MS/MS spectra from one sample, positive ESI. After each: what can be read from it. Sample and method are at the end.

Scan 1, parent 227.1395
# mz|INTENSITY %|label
55.054|5|
67.054|4|C5H7+
68.049|39|C4H6N+
69.070|6|C5H9+
70.065|20|C4H8N+
72.044|4|C3H6NO+
81.070|4|C6H9+
84.081|3|
86.060|61|C4H8NO+
86.096|100|C5H12N+
114.055|13|C5H8NO2+
114.092|7|C6H12NO+
124.112|4|C8H14N+
125.071|5|
136.112|5|C9H14N+ (C2H5NO3 lost)
153.139|8|C9H17N2+ (C2H2O3 lost)
181.134|4|C10H17N2O+ (CH2O2 lost)
227.140|11|precursor
Tentative: cyclo(L-Leu-L-4-Hyp) (C11H18N2O3, [M+H]+), CC(C)CC1NC(=O)C2CC(O)CN2C1=O, or a close isomer. tR 8.8 min.

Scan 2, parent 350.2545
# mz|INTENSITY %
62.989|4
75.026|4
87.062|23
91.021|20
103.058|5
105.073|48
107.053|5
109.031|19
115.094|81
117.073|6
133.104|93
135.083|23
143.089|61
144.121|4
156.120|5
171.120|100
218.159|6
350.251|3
Unassigned. tR 9.0 min.

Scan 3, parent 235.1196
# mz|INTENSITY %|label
57.070|16|
70.065|38|C4H8N+
82.052|13|
83.060|4|C4H7N2+
110.071|100|C5H8N3+
120.081|7|
162.102|10|C9H12N3+ (C2H3NO2 lost)
166.061|4|C7H8N3O2+ (C4H7N lost)
235.119|26|precursor
[M+H]+, C11H14N4O2, O=C1NC(Cc2cnc[nH]2)C(=O)N2CCCC12, Cyclo(his-pro) [level 2]. Compound class: Organic acids and derivatives / Carboxylic acids and derivatives. tR 9.0 min.

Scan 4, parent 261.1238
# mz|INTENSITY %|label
68.049|4|
70.065|100|C4H8N+ pyrrolinium (proline/pyrrolidine immonium)
86.060|6|
91.054|6|
98.060|35|C5H8NO+
107.049|46|C7H7O+ hydroxybenzyl
113.071|9|C5H9N2O+
114.055|3|
119.049|8|C8H7O+
120.081|20|
136.076|85|C8H10NO+ tyrosine immonium
147.044|4|C9H7O2+
154.074|7|
155.082|12|C7H11N2O2+ (*C1N=C(O)C2CCCN2C1=O)
261.124|7|precursor
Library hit: cyclo(tyrosyl-prolyl); C14H16N2O3; [M+H]+; O=C1C(Cc2ccc(O)cc2)N=C(O)C2CCCN12. tR 9.0 min.

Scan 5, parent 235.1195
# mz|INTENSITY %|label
57.070|4|
70.065|38|C4H8N+
82.052|12|
83.060|4|C4H7N2+
110.071|100|C5H8N3+
120.081|7|
162.103|9|C9H12N3+ (C2H3NO2 lost)
166.061|4|C7H8N3O2+ (C4H7N lost)
235.119|24|precursor
[M+H]+ of Cyclo(his-pro) (C11H14N4O2); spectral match. O=C1NC(Cc2cnc[nH]2)C(=O)N2CCCC12. tR 8.9 min.

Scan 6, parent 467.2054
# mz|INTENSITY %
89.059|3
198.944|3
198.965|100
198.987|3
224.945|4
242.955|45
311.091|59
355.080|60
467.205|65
Unknown. tR 9.0 min.

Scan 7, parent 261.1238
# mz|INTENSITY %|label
68.049|4|
70.065|100|C4H8N+ pyrrolinium (proline/pyrrolidine immonium)
86.060|5|
91.054|6|
98.060|32|C5H8NO+
107.049|44|C7H7O+ hydroxybenzyl
113.071|7|C5H9N2O+
119.049|8|C8H7O+
120.081|20|
136.076|83|C8H10NO+ tyrosine immonium
147.044|4|C9H7O2+
154.074|7|
155.082|12|C7H11N2O2+ (*C1N=C(O)C2CCCN2C1=O)
261.125|7|precursor
Putatively cyclo(tyrosyl-prolyl) (C14H16N2O3, [M+H]+): O=C1C(Cc2ccc(O)cc2)N=C(O)C2CCCN12. Compound class: Organic acids and derivatives / Carboxylic acids and derivatives. tR 8.8 min.

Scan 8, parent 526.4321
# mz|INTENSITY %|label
87.044|4|C4H7O2+
89.060|100|
133.086|68|
177.113|13|
183.175|6|C12H23O+
283.176|5|
327.203|54|
327.242|5|
394.430|3|
C27H60NO8+; most likely C27H56O8 as [M+NH4]+. No structure assigned. Class: Organooxygen compounds. Confidence 0.98. tR 9.0 min.
Candidates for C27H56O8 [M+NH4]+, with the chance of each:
  CCCCCCCCCCCCCOCCOCCOCCOCCOCCOCCOCCO 0.19
  CCCCCCCCCCCC(C)OCCOCCOCCOCCOCCOCCOCCO (in silico) 0.10
  none of these 0.71

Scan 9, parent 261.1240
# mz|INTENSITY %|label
68.049|4|
70.065|100|C4H8N+ pyrrolinium (proline/pyrrolidine immonium)
86.060|5|
91.054|6|
98.060|32|C5H8NO+
107.049|44|C7H7O+ hydroxybenzyl
113.071|7|C5H9N2O+
114.055|3|
119.049|7|C8H7O+
120.081|19|
136.076|88|C8H10NO+ tyrosine immonium
147.044|5|C9H7O2+
154.074|7|
155.082|13|C7H11N2O2+ (*C1N=C(O)C2CCCN2C1=O)
261.125|7|precursor
cyclo(tyrosyl-prolyl), C14H16N2O3, [M+H]+, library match (level 2). SMILES c1cc(O)ccc1CC1N=C(O)C2CCCN2C1=O. tR 8.9 min.

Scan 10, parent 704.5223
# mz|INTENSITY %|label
81.071|11|
83.087|4|
87.045|5|
89.061|12|
95.087|13|
97.102|4|
109.103|7|
121.103|5|
123.118|4|
133.088|8|
135.119|4|
149.134|4|
294.283|4|
313.280|3|
325.281|4|
563.515|100|C33H72O4P+
Composition C38H75NO8P+; not identified further. Class: Glycerophospholipids. Confidence 0.91. tR 8.7 min.

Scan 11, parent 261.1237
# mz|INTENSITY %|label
68.049|5|
70.065|100|C4H8N+ pyrrolinium (proline/pyrrolidine immonium)
86.060|6|
91.054|6|
98.060|34|C5H8NO+
107.049|43|C7H7O+ hydroxybenzyl
113.071|8|C5H9N2O+
114.055|3|
119.049|8|C8H7O+
120.081|19|
136.076|89|C8H10NO+ tyrosine immonium
147.044|4|C9H7O2+
154.074|6|
155.081|13|C7H11N2O2+ (*C1N=C(O)C2CCCN2C1=O)
261.125|7|precursor
cyclo(tyrosyl-prolyl), C14H16N2O3, [M+H]+, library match (level 2). SMILES O=C1C(Cc2ccc(O)cc2)N=C(O)C2CCCN12. (Organic acids and derivatives > Carboxylic acids and derivatives). tR 8.8 min.

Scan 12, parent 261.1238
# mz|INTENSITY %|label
68.049|4|
70.065|100|C4H8N+ pyrrolinium (proline/pyrrolidine immonium)
86.060|6|
91.054|5|
98.060|32|C5H8NO+
107.049|44|C7H7O+ hydroxybenzyl
113.071|7|C5H9N2O+
114.055|3|
119.049|7|C8H7O+
120.081|20|
136.076|83|C8H10NO+ tyrosine immonium
147.044|4|C9H7O2+
154.074|7|
155.082|12|C7H11N2O2+ (*C1N=C(O)C2CCCN2C1=O)
261.124|7|precursor
Level 2: cyclo(tyrosyl-prolyl) | C14H16N2O3 | [M+H]+ | O=C1C(Cc2ccc(O)cc2)N=C(O)C2CCCN12. tR 8.7 min.

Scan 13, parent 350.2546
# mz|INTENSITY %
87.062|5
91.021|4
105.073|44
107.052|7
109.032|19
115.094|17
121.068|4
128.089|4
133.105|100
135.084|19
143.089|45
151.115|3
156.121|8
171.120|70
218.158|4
Unknown. tR 9.0 min.

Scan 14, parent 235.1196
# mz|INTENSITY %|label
70.065|41|C4H8N+
82.052|16|
83.060|5|C4H7N2+
110.071|100|C5H8N3+
120.081|8|
162.103|9|C9H12N3+ (C2H3NO2 lost)
166.061|3|C7H8N3O2+ (C4H7N lost)
235.119|23|precursor
[M+H]+, C11H14N4O2, O=C1NC(Cc2cnc[nH]2)C(=O)N2CCCC12, Cyclo(his-pro) [level 2]. tR 8.7 min.

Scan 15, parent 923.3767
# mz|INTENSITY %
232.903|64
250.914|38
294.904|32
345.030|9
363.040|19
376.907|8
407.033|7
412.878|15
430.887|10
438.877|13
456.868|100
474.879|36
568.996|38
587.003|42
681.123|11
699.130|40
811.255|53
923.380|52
No confident match or formula. tR 9.1 min.

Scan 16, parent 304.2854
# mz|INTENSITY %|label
58.065|34|C3H8N+
60.044|10|C2H6NO+
68.049|3|
71.086|9|C5H11+
74.060|47|C3H8NO+
86.060|10|C4H8NO+
88.076|83|C4H10NO+
104.071|4|C4H10NO2+
118.086|28|C5H12NO2+
122.081|39|C4H12NO3+
256.264|100|C16H34NO+ (CH4O2 lost)
286.275|4|
304.285|96|precursor
Composition C17H38NO3+; not identified further. Class: Organonitrogen compounds. Confidence 0.98. tR 8.8 min.

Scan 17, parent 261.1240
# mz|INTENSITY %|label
68.049|4|
70.065|100|C4H8N+ pyrrolinium (proline/pyrrolidine immonium)
86.060|6|
91.054|5|
98.060|32|C5H8NO+
107.049|44|C7H7O+ hydroxybenzyl
113.071|8|C5H9N2O+
114.055|4|
119.049|8|C8H7O+
120.081|19|
136.076|85|C8H10NO+ tyrosine immonium
147.044|5|C9H7O2+
154.074|7|
155.082|12|C7H11N2O2+ (*C1N=C(O)C2CCCN2C1=O)
261.124|7|precursor
Putatively cyclo(tyrosyl-prolyl) (C14H16N2O3, [M+H]+): O=C1C(Cc2ccc(O)cc2)N=C(O)C2CCCN12. Class: Organic acids and derivatives > Carboxylic acids and derivatives. tR 8.6 min.

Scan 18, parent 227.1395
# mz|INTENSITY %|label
55.054|5|
68.049|39|C4H6N+
69.070|6|C5H9+
70.065|21|C4H8N+
72.044|6|C3H6NO+
81.070|3|C6H9+
86.060|63|C4H8NO+
86.096|100|C5H12N+
93.070|3|C7H9+
100.112|3|
114.055|17|C5H8NO2+
114.091|6|C6H12NO+
125.071|5|
136.112|7|C9H14N+ (C2H5NO3 lost)
153.139|8|C9H17N2+ (C2H2O3 lost)
181.134|5|C10H17N2O+ (CH2O2 lost)
227.141|10|precursor
C11H18N2O3, [M+H]+: cyclo(L-Leu-L-4-Hyp) or an isomer (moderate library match). C(C)(C)CC1NC(=O)C2CC(O)CN2C1=O. tR 9.1 min.

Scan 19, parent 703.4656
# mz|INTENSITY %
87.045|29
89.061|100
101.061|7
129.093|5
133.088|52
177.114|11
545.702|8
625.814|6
Not annotated. tR 8.7 min.

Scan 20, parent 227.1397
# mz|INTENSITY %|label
55.054|4|
68.049|43|C4H6N+
69.070|5|C5H9+
70.065|19|C4H8N+
72.044|7|C3H6NO+
80.049|3|C5H6N+
86.060|60|C4H8NO+
86.096|100|C5H12N+
100.112|4|
114.055|17|C5H8NO2+
114.091|7|C6H12NO+
124.112|4|C8H14N+
125.071|5|
136.112|6|C9H14N+ (C2H5NO3 lost)
153.139|6|C9H17N2+ (C2H2O3 lost)
181.134|5|C10H17N2O+ (CH2O2 lost)
227.140|11|precursor
Tentative: cyclo(L-Leu-L-4-Hyp) (C11H18N2O3, [M+H]+), CC(C)CC1NC(=O)C2CC(O)CN2C1=O, or a close isomer. Belongs to Carboxylic acids and derivatives. tR 9.0 min.

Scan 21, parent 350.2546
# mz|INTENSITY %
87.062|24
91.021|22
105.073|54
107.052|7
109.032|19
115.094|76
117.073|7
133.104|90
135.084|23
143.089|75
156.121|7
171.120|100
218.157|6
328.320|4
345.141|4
Unknown. tR 8.9 min.

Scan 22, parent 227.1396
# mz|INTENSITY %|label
55.055|4|
67.055|3|C5H7+
68.050|39|C4H6N+
69.070|7|C5H9+
70.066|19|C4H8N+
72.045|5|C3H6NO+
81.070|3|C6H9+
84.081|3|
86.061|59|C4H8NO+
86.097|100|C5H12N+
114.056|21|C5H8NO2+
114.092|8|C6H12NO+
124.113|3|
125.072|4|
136.113|4|
153.140|10|
181.135|5|
227.141|15|precursor
Tentative: cyclo(L-Leu-L-4-Hyp) (C11H18N2O3, [M+H]+), CC(C)CC1NC(=O)C2CC(O)CN2C1=O, or a close isomer. (Organic acids and derivatives / Carboxylic acids and derivatives). tR 8.8 min.

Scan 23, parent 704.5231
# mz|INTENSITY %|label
81.071|12|
83.086|6|C6H11+
89.061|11|
95.087|16|
109.103|5|
121.103|4|
133.088|7|
135.119|7|
149.135|5|
364.726|3|
541.738|3|
563.516|100|C33H72O4P+
568.514|3|
574.240|3|
655.826|3|
673.914|3|
Composition C38H75NO8P+; not identified further. Confidence 0.91. tR 8.6 min.

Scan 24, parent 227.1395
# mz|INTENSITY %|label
55.055|3|
68.050|40|C4H6N+
69.070|6|C5H9+
70.066|18|C4H8N+
72.045|7|C3H6NO+
84.045|3|
86.061|64|C4H8NO+
86.097|100|C5H12N+
95.086|3|
100.113|4|
114.056|16|C5H8NO2+
114.092|8|C6H12NO+
124.113|3|C8H14N+
125.072|4|
136.113|5|C9H14N+ (C2H5NO3 lost)
153.140|8|
181.135|5|
227.141|10|precursor
C11H18N2O3, [M+H]+: cyclo(L-Leu-L-4-Hyp) or an isomer (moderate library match). C1(O)CC2C(=O)NC(CC(C)C)C(=O)N2C1. Belongs to Organic acids and derivatives / Carboxylic acids and derivatives. tR 8.9 min.

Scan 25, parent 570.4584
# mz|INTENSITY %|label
87.044|6|C4H7O2+
89.060|100|C4H9O2+
131.071|3|
133.086|62|
177.113|11|
183.175|4|
283.177|4|
327.202|3|
338.038|3|
371.229|37|
C29H64NO9+; most likely C29H60O9 as [M+NH4]+. No structure assigned. Class: Organooxygen compounds. Confidence 0.96. tR 9.0 min.
Candidates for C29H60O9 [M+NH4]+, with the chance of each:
  CCCCCCCCCCCC(C)OCCOCCOCCOCCOCCOCCOCCOCCO 0.26
  CCCCCCCCCCCCCOCCOCCOCCOCCOCCOCCOCCOCCO 0.14
  CCCCCCCCCCC(CC)OCCOCCOCCOCCOCCOCCOCCOCCO (in silico) 0.04
  CCCCCCC(CCCCCC)OCCOCCOCCOCCOCCOCCOCCOCCO (in silico) 0.03
  none of these 0.53

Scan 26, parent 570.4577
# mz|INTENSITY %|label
73.028|8|C3H5O2+
87.044|11|C4H7O2+
89.060|100|C4H9O2+
113.078|5|
128.877|5|
133.086|66|
177.112|12|
206.135|6|
209.215|6|
239.150|12|
283.176|11|
371.229|32|C16H35O9+
C29H64NO9+; most likely C29H60O9 as [M+NH4]+. No structure assigned. Class: Organooxygen compounds. Confidence 0.94. tR 9.0 min.
Candidates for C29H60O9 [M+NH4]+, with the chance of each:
  CCCCCCCCCCCC(C)OCCOCCOCCOCCOCCOCCOCCOCCO 0.26
  CCCCCCCCCCCCCOCCOCCOCCOCCOCCOCCOCCOCCO 0.14
  CCCCCCCCCCC(CC)OCCOCCOCCOCCOCCOCCOCCOCCO (in silico) 0.04
  CCCCCCC(CCCCCC)OCCOCCOCCOCCOCCOCCOCCOCCO (in silico) 0.03
  none of these 0.53

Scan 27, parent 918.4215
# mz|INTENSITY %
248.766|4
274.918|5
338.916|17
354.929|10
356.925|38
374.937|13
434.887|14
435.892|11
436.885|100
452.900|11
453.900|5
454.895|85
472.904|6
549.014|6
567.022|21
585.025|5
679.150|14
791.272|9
No confident match or formula. tR 9.1 min.

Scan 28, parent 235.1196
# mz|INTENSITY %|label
70.065|40|C4H8N+
82.052|14|
83.060|4|C4H7N2+
110.071|100|C5H8N3+
120.081|6|
162.103|9|C9H12N3+ (C2H3NO2 lost)
166.061|4|C7H8N3O2+ (C4H7N lost)
235.119|26|precursor
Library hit: Cyclo(his-pro); C11H14N4O2; [M+H]+; O=C1NC(Cc2cnc[nH]2)C(=O)N2CCCC12. Compound class: Carboxylic acids and derivatives. tR 8.8 min.

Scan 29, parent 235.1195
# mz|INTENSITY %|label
70.065|41|C4H8N+
82.052|14|
83.060|4|C4H7N2+
110.071|100|C5H8N3+
120.081|5|
162.103|10|C9H12N3+ (C2H3NO2 lost)
235.119|23|precursor
Putatively Cyclo(his-pro) (C11H14N4O2, [M+H]+): O=C1NC(Cc2cnc[nH]2)C(=O)N2CCCC12. Compound class: Organic acids and derivatives / Carboxylic acids and derivatives. tR 8.8 min.

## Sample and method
Instrument: Orbitrap ID-X
Study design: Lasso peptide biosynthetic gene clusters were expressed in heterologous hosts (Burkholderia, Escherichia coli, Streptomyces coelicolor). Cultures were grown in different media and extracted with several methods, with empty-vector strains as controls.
This injection: run type: blank; method: Orbitrap ID-X LC-MS/MS
Data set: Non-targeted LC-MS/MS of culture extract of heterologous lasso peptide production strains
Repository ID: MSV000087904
